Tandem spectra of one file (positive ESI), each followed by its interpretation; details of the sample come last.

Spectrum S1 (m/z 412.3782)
{"mass": [412.379, 312.289, 255.232, 102.091, 272.258, 85.065, 123.117, 84.081], "I": [100, 70, 45, 12, 12, 5, 3, 3], "label": ["precursor", "C19H38NO2+ (C6H12O lost)", "C16H31O2+ (C9H19NO lost)", "C5H12NO+", "C16H34NO2+ (C9H16O lost)", "C5H9O+", "C9H15+", "C5H10N+"]}
What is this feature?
C25H50NO3+; most likely C25H49NO3 as [M+H]+. No structure assigned. Estimated probability 0.90. Eluted at 5.1 min.
Ranked candidates for C25H49NO3 [M+H]+: CCCCCCCCCCCCCC(=O)OCCN1C(C)(C)CC(O)CC1(C)C (in silico) (0.18); other (0.82)

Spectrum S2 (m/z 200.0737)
{"mass": [155.016, 109.065, 91.054, 119.060, 200.074], "I": [100, 51, 31, 19, 8], "label": ["C7H7O2S+ (C2H7N lost)", "C7H9O+ (C2H5NOS lost)", "C7H7+ (C2H7NO2S lost)", "", "precursor"]}
Best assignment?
Ion formula C9H14NO2S+; adduct and structure open. Estimated probability 1.00. Eluted at 3.3 min.

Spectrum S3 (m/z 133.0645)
{"mass": [133.065, 105.070, 123.080, 79.054, 103.054], "I": [100, 44, 24, 15, 6], "label": ["precursor", "C8H9+ (CO lost)", "", "C6H7+ (C3H2O lost)", "C8H7+ (CH2O lost)"]}
Identity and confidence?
Ion formula C9H9O+; adduct and structure open. Estimated probability 1.00. Eluted at 5.1 min.

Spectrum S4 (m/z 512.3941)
{"mass": [312.289, 512.394, 255.232, 123.117, 102.091, 81.070, 84.081], "I": [100, 58, 46, 28, 20, 9, 4], "label": ["C19H38NO2+", "precursor", "C16H31O2+", "C9H15+", "C5H12NO+", "C6H9+", "C5H10N+"]}
Annotation?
Best ion formula, uncertain: C29H54NO6+. Estimated probability 0.77. Eluted at 5.3 min.

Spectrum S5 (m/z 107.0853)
{"mass": [107.086, 91.054, 105.070, 79.054], "I": [100, 73, 42, 14], "label": ["precursor", "C7H7+ (CH4 lost)", "", "C6H7+ (C2H4 lost)"]}
What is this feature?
Ion formula C8H11+; adduct and structure open. Estimated probability 1.00. Eluted at 4.5 min.

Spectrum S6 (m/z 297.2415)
{"mass": [279.232, 81.070, 95.086, 261.221, 121.101, 99.080, 147.117, 109.101, 93.070, 123.117, 243.211, 139.112, 135.117, 297.242, 107.086, 97.101, 232.928, 97.065], "I": [100, 43, 43, 38, 28, 27, 25, 25, 19, 17, 15, 13, 13, 12, 12, 11, 10, 9], "label": ["C18H31O2+ (H2O lost)", "C6H9+", "C7H11+", "C18H29O+ (2 H2O lost)", "C9H13+ (C9H20O3 lost)", "C6H11O+ (C12H22O2 lost)", "C11H15+ (C7H18O3 lost)", "C8H13+ (C10H20O3 lost)", "C7H9+", "C9H15+ (C9H18O3 lost)", "C18H27+ (3 H2O lost)", "C9H15O+ (C9H18O2 lost)", "C10H15+ (C8H18O3 lost)", "precursor", "C8H11+ (C10H22O3 lost)", "C7H13+", "", "C6H9O+"]}
Identity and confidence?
Ion formula C18H33O3+; adduct and structure open. Estimated probability 1.00. Eluted at 4.6 min.

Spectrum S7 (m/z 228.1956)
{"mass": [95.086, 175.148, 109.101, 81.070, 193.159, 83.086, 97.101, 133.101, 119.086, 228.197, 147.117, 93.070, 151.148, 111.080, 105.070, 211.170, 107.085, 137.096], "I": [100, 70, 61, 42, 36, 36, 27, 24, 18, 17, 15, 13, 11, 11, 9, 8, 8, 8], "label": ["C7H11+ (C6H15NO2 lost)", "C13H19+ (2 H2O + NH3 lost)", "C8H13+ (C5H13NO2 lost)", "C6H9+ (C7H17NO2 lost)", "C13H21O+ (H2O + NH3 lost)", "C6H11+ (C7H15NO2 lost)", "C7H13+ (C6H13NO2 lost)", "C10H13+ (C3H13NO2 lost)", "C9H11+ (C4H15NO2 lost)", "precursor", "C11H15+ (C2H11NO2 lost)", "C7H9+ (C6H17NO2 lost)", "C11H19+ (C2H7NO2 lost)", "C7H11O+ (C6H15NO lost)", "C8H9+ (C5H17NO2 lost)", "C13H23O2+ (NH3 lost)", "C8H11+ (C5H15NO2 lost)", ""]}
Which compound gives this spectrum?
Ion formula C13H26NO2+; adduct and structure open. Class: Fatty Acyls. Estimated probability 1.00. Eluted at 3.7 min.

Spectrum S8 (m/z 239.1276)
{"mass": [163.075, 105.033], "I": [100, 84], "label": ["C10H11O2+ (C3H8O2 lost)", "C7H5O+ (C6H14O3 lost)"]}
Identity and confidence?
C13H19O4+; most likely C13H18O4 as [M+H]+. No structure assigned. Estimated probability 0.98. Eluted at 3.5 min.

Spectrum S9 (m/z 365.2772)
{"mass": [365.277, 307.272, 126.053, 262.214, 240.232], "I": [100, 44, 33, 31, 22], "label": ["precursor", "C17H36N2NaO+ (C2H2O2 lost)", "C4H9NNaO2+", "C15H29NNaO+ (C4H9NO2 lost)", "C15H30NO+ (C4H8NNaO2 lost)"]}
Best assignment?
[M+Na]+ of C19H38N2O3: Lauramidopropyl betaine, CCCCCCCCCCCC(=O)NCCC[N+](C)(C)CC(=O)[O-], or an isomer much like it. Estimated probability 0.94. Eluted at 3.9 min.
Ranked candidates for C19H38N2O3 [M+Na]+: Lauramidopropyl betaine, CCCCCCCCCCCC(=O)NCCC[N+](C)(C)CC(=O)[O-] (0.94); other (0.06)

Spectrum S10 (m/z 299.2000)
{"mass": [215.107, 257.154, 282.279, 197.096], "I": [100, 45, 15, 10], "label": ["C14H15O2+ (C6H12 lost)", "C17H21O2+ (C3H6 lost)", "", "C14H13O+ (C6H14O lost)"]}
Best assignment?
Best ion formula, uncertain: C20H27O2+. Estimated probability 0.81. Eluted at 4.9 min.

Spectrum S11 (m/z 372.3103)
{"mass": [324.290, 354.301, 336.290, 278.284, 290.284, 308.294, 215.107, 82.065, 128.071, 95.086, 81.070, 257.154, 97.101, 102.055, 108.081], "I": [100, 86, 29, 23, 14, 11, 9, 7, 7, 7, 6, 6, 5, 4, 4], "label": ["C20H38NO2+ (CH4O2 lost)", "C21H40NO3+ (H2O lost)", "C21H38NO2+ (2 H2O lost)", "C19H36N+ (C2H6O4 lost)", "C20H36N+ (CH6O4 lost)", "C20H38NO+ (CH2O2 + H2O lost)", "", "C5H8N+", "C6H10NO2+", "C7H11+", "C6H9+", "", "C7H13+", "C4H8NO2+", "C7H10N+"]}
Best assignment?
Ion formula C21H42NO4+; adduct and structure open. Estimated probability 1.00. Eluted at 4.9 min.

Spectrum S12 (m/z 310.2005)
{"mass": [163.075, 205.122, 191.107, 233.153], "I": [100, 66, 13, 7], "label": ["C10H11O2+ (C7H17NO2 lost)", "C13H17O2+ (C4H11NO2 lost)", "C12H15O2+ (C5H13NO2 lost)", "C15H21O2+ (C2H7NO2 lost)"]}
Which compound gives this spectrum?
Best ion formula, uncertain: C17H28NO4+. This ion alone may not settle the call. Estimated probability 0.59. Eluted at 4.4 min.

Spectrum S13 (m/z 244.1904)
{"mass": [226.180, 180.175, 163.148, 81.070, 83.086, 181.158, 208.169, 95.085, 107.086, 121.101, 198.185, 97.101, 173.132], "I": [100, 28, 14, 7, 7, 6, 6, 6, 5, 5, 5, 4, 4], "label": ["C13H24NO2+ (H2O lost)", "C12H22N+ (CH2O2 + H2O lost)", "C12H19+ (CH7NO3 lost)", "C6H9+ (C7H17NO3 lost)", "C6H11+ (C7H15NO3 lost)", "C12H21O+ (CH5NO2 lost)", "C13H22NO+ (2 H2O lost)", "C7H11+ (C6H15NO3 lost)", "C8H11+ (C5H15NO3 lost)", "C9H13+ (C4H13NO3 lost)", "C12H24NO+ (CH2O2 lost)", "C7H13+ (C6H13NO3 lost)", "C13H17+ (H9NO3 lost)"]}
Annotation?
C13H26NO3+; most likely C13H25NO3 as [M+H]+. No structure assigned. Class: Fatty Acyls. Estimated probability 0.99. Eluted at 3.4 min.
Ranked candidates for C13H25NO3 [M+H]+: 13-amino-13-oxotridecanoic acid, NC(=O)CCCCCCCCCCCC(=O)O (in silico) (0.21); other (0.79)

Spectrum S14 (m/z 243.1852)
{"mass": [226.159, 172.112, 243.185, 86.096], "I": [100, 82, 64, 4], "label": ["C16H20N+ (NH3 lost)", "C12H14N+ (C4H9N lost)", "precursor", "C5H12N+ (C11H11N lost)"]}
Best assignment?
C16H23N2+; most likely C16H22N2 as [M+H]+. No structure assigned. Estimated probability 0.97. Eluted at 3.3 min.

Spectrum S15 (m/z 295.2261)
{"mass": [277.216, 99.080, 90.977, 93.070, 151.112, 161.132, 95.086, 179.143, 81.070, 107.085, 79.054, 135.117, 158.964, 121.101, 105.070, 147.117, 91.054, 119.086], "I": [100, 49, 46, 37, 34, 32, 27, 27, 25, 25, 23, 23, 22, 22, 21, 20, 18, 17], "label": ["C18H29O2+ (H2O lost)", "C6H11O+ (C12H20O2 lost)", "", "C7H9+", "C10H15O+ (C8H16O2 lost)", "C12H17+ (C6H14O3 lost)", "C7H11+", "C12H19O+ (C6H12O2 lost)", "C6H9+", "C8H11+ (C10H20O3 lost)", "C6H7+", "C10H15+ (C8H16O3 lost)", "", "C9H13+ (C9H18O3 lost)", "C8H9+ (C10H22O3 lost)", "C11H15+ (C7H16O3 lost)", "C7H7+", "C9H11+ (C9H20O3 lost)"]}
What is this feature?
Ion formula C18H31O3+; adduct and structure open. Estimated probability 1.00. Eluted at 5.3 min.

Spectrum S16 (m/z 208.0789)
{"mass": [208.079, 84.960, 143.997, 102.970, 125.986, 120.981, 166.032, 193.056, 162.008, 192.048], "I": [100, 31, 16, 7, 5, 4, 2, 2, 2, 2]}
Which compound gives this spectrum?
Unassigned. Eluted at 3.8 min.

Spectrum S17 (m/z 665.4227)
{"mass": [169.133, 328.223, 197.128, 86.096, 231.170, 435.260], "I": [100, 55, 51, 29, 6, 5], "label": ["C9H17N2O+", "C16H30N3O4+", "C10H17N2O2+", "C5H12N+", "C11H23N2O3+", "C22H35N4O5+"]}
What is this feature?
C33H57N6O8+; most likely C33H56N6O8 as [M+H]+. No structure assigned. Estimated probability 0.98. Eluted at 3.3 min.

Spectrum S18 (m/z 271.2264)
{"mass": [113.096, 85.101, 95.086, 271.226, 217.196, 109.101, 81.070, 97.101, 83.086, 121.101, 107.086, 235.205, 135.003, 123.117, 111.117, 147.117, 225.221, 137.133], "I": [100, 87, 83, 79, 65, 55, 55, 54, 41, 34, 33, 33, 33, 28, 28, 27, 27, 26], "label": ["C7H13O+ (C9H18O2 lost)", "C6H13+ (C10H18O3 lost)", "C7H11+ (C9H20O3 lost)", "precursor", "C16H25+ (3 H2O lost)", "C8H13+ (C8H18O3 lost)", "C6H9+ (C10H22O3 lost)", "C7H13+ (C9H18O3 lost)", "C6H11+ (C10H20O3 lost)", "C9H13+ (C7H18O3 lost)", "C8H11+ (C8H20O3 lost)", "C16H27O+ (2 H2O lost)", "", "C9H15+ (C7H16O3 lost)", "C8H15+ (C8H16O3 lost)", "C11H15+ (C5H16O3 lost)", "C15H29O+ (CH2O2 lost)", "C10H17+ (C6H14O3 lost)"]}
Identity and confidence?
C16H31O3+; most likely C16H30O3 as [M+H]+. No structure assigned. Estimated probability 0.93. Eluted at 5.2 min.
Ranked candidates for C16H30O3 [M+H]+: 10-keto palmitic acid, CCCCCCC(=O)CCCCCCCCC(=O)O (0.27); other (0.73)

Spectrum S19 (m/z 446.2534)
{"mass": [133.065, 281.138, 119.086, 113.060, 131.070], "I": [100, 20, 13, 9, 4], "label": ["C9H9O+", "C15H21O5+ (C10H15NO lost)", "C9H11+", "C6H9O2+", "C6H11O3+"]}
What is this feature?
Ion formula C25H36NO6+; adduct and structure open. Estimated probability 0.99. Eluted at 5.0 min.

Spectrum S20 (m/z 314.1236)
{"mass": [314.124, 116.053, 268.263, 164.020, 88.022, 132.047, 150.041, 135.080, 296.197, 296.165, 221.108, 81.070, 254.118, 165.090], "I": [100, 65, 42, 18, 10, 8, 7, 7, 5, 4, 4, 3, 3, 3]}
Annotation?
No annotation. Eluted at 4.1 min.

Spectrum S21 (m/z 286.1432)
{"mass": [201.055, 286.143, 135.044, 112.076, 143.049, 171.044], "I": [100, 74, 17, 5, 5, 5], "label": ["C12H9O3+ (C5H11N lost)", "precursor", "C8H7O2+ (C9H13NO lost)", "C6H10NO+ (C11H10O2 lost)", "C10H7O+ (C7H13NO2 lost)", "C11H7O2+ (C6H13NO lost)"]}
Best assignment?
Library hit: Piperine; C17H19NO3; [M+H]+; O=C(C=CC=Cc1ccc2c(c1)OCO2)N1CCCCC1. Eluted at 4.3 min.

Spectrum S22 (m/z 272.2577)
{"mass": [254.248, 224.237, 236.237, 95.086, 81.070, 83.086], "I": [100, 17, 12, 6, 6, 5], "label": ["C16H32NO+ (H2O lost)", "C15H30N+ (CH4O2 lost)", "C16H30N+ (2 H2O lost)", "C7H11+ (C9H23NO2 lost)", "C6H9+ (C10H25NO2 lost)", "C6H11+ (C10H23NO2 lost)"]}
Annotation?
C16H34NO2+; most likely C16H33NO2 as [M+H]+. No structure assigned. Estimated probability 0.99. Eluted at 4.2 min.

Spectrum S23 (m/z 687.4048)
{"mass": [687.405, 574.320, 475.252, 528.318, 246.121, 237.120, 86.096, 350.207, 140.113], "I": [100, 27, 14, 5, 2, 2, 2, 2, 1], "label": ["precursor", "C27H45N5NaO7+ (C6H11NO lost)", "", "", "C11H17N3NaO2+", "", "C5H12N+", "", ""]}
What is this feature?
C33H56N6NaO8+; most likely C33H56N6O8 as [M+Na]+. No structure assigned. Class: Polypeptides. Estimated probability 0.96. Eluted at 3.3 min.

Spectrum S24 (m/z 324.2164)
{"mass": [177.091, 233.154, 219.138, 191.107, 149.060, 121.065, 149.096, 205.122], "I": [100, 81, 73, 73, 18, 10, 5, 5], "label": ["C11H13O2+ (C7H17NO2 lost)", "C15H21O2+ (C3H9NO2 lost)", "C14H19O2+ (C4H11NO2 lost)", "C12H15O2+ (C6H15NO2 lost)", "C9H9O2+ (C9H21NO2 lost)", "C8H9O+", "C10H13O+ (C8H17NO3 lost)", "C13H17O2+ (C5H13NO2 lost)"]}
Annotation?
Ion formula C18H30NO4+; adduct and structure open. Estimated probability 0.99. Eluted at 4.5 min.

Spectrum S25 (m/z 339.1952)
{"mass": [133.065, 171.117, 145.101, 119.086, 156.093, 86.096, 189.127, 143.086], "I": [100, 48, 25, 13, 12, 9, 8, 5], "label": ["C9H9O+", "C13H15+ (C9H12O3 lost)", "C11H13+ (C11H14O3 lost)", "C9H11+", "C12H12+•", "", "C13H17O+ (C9H10O2 lost)", "C11H11+ (C11H16O3 lost)"]}
What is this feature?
Ion formula C22H27O3+; adduct and structure open. Estimated probability 1.00. Eluted at 4.6 min.

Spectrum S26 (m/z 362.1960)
{"mass": [257.117, 327.159, 198.070, 166.099, 345.168, 285.111, 229.122, 215.070], "I": [100, 18, 13, 10, 8, 8, 5, 5], "label": ["C16H17O3+ (C4H11NO2 lost)", "C20H23O4+ (H2O + NH3 lost)", "", "", "", "C17H17O4+ (C3H11NO lost)", "C15H17O2+ (C5H11NO3 lost)", "C13H11O3+ (C7H17NO2 lost)"]}
Which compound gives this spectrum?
C20H28NO5+; most likely C20H24O5 as [M+NH4]+. No structure assigned. Estimated probability 0.93. Eluted at 4.1 min.
Ranked candidates for C20H24O5 [M+NH4]+: rosmadial, CC(C)c1cc(C=O)c2c(c1O)OC(=O)C21CCCC(C)(C)C1C=O (0.14); CC(C)c1cc2c(c(O)c1O)CC1(C)OC(=O)CC(C)(C)C1=CC2=O (0.04); other (0.82)

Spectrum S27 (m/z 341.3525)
{"mass": [341.353, 86.096, 324.326, 103.123], "I": [100, 75, 24, 8], "label": ["precursor", "C5H12N+", "C21H42NO+ (NH3 lost)", "C5H15N2+"]}
Identity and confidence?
C21H45N2O+; most likely C21H44N2O as [M+H]+. No structure assigned. Estimated probability 0.99. Eluted at 5.1 min.
Ranked candidates for C21H44N2O [M+H]+: N-(5-aminopentyl)hexadecanamide, CCCCCCCCCCCCCCCC(=O)NCCCCCN (in silico) (0.11); other (0.89)

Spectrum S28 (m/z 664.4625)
{"mass": [89.060, 133.086, 277.216, 233.190, 87.044, 121.065, 177.112, 165.091, 647.437, 147.080, 664.470, 131.071, 321.242, 209.118, 535.313, 175.096, 191.106, 259.206], "I": [100, 72, 43, 33, 23, 21, 20, 15, 14, 14, 10, 8, 8, 6, 5, 5, 5, 4], "label": ["C4H9O2+", "C6H13O3+", "C18H29O2+", "", "C4H7O2+", "C8H9O+", "C8H17O4+", "C10H13O2+", "C34H63O11+ (NH3 lost)", "C10H11O+", "precursor", "C6H11O3+", "C20H33O3+", "C12H17O3+", "", "C8H15O4+", "C12H15O2+", ""]}
Which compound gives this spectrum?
Level 3: related to the [M+NH4]+ ion of Nonoxynol-9, CCCCCCCCCc1ccc(OCCOCCOCCOCCOCCOCCOCCOCCOCCO)cc1, with +CH2O (+30.0106 Da). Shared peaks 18, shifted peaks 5. Formula C34H62O11, [M+NH4]+. Treat the relationship as a lead only. Eluted at 5.2 min.

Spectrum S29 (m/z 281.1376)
{"mass": [135.080, 107.086, 239.126, 85.029, 129.055, 111.044, 83.049, 82.945, 147.065, 91.039, 119.086, 238.119, 133.065], "I": [100, 46, 12, 10, 9, 9, 9, 8, 8, 8, 7, 7, 4], "label": ["C9H11O+ (C6H10O4 lost)", "C8H11+ (C7H10O5 lost)", "", "C4H5O2+ (C11H16O3 lost)", "C6H9O3+ (C9H12O2 lost)", "C6H7O2+ (C9H14O3 lost)", "C5H7O+ (C10H14O4 lost)", "", "C6H11O4+ (C9H10O lost)", "C3H7O3+ (C12H14O2 lost)", "C9H11+ (C6H10O5 lost)", "", "C9H9O+ (C6H12O4 lost)"]}
Best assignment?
Ion formula C15H21O5+; adduct and structure open. Estimated probability 0.99. Eluted at 4.5 min.
Ranked candidates for C15H22O6 [M+H-H2O]+: Cc1ccc(C2OC(CO)C(O)C(C(O)CO)O2)cc1C (0.09); Cc1ccc(C2OCC(O)C(C(O)C(O)CO)O2)c(C)c1 (0.05); other (0.86)

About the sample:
Organism: Homo sapiens
Instrument: Q Exactive
Clinical group: no disease reported
Method: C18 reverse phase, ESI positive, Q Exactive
Extract: methanol-water (1:1)
Material: tooth powder
Study: phase2 1000 teeth
Repository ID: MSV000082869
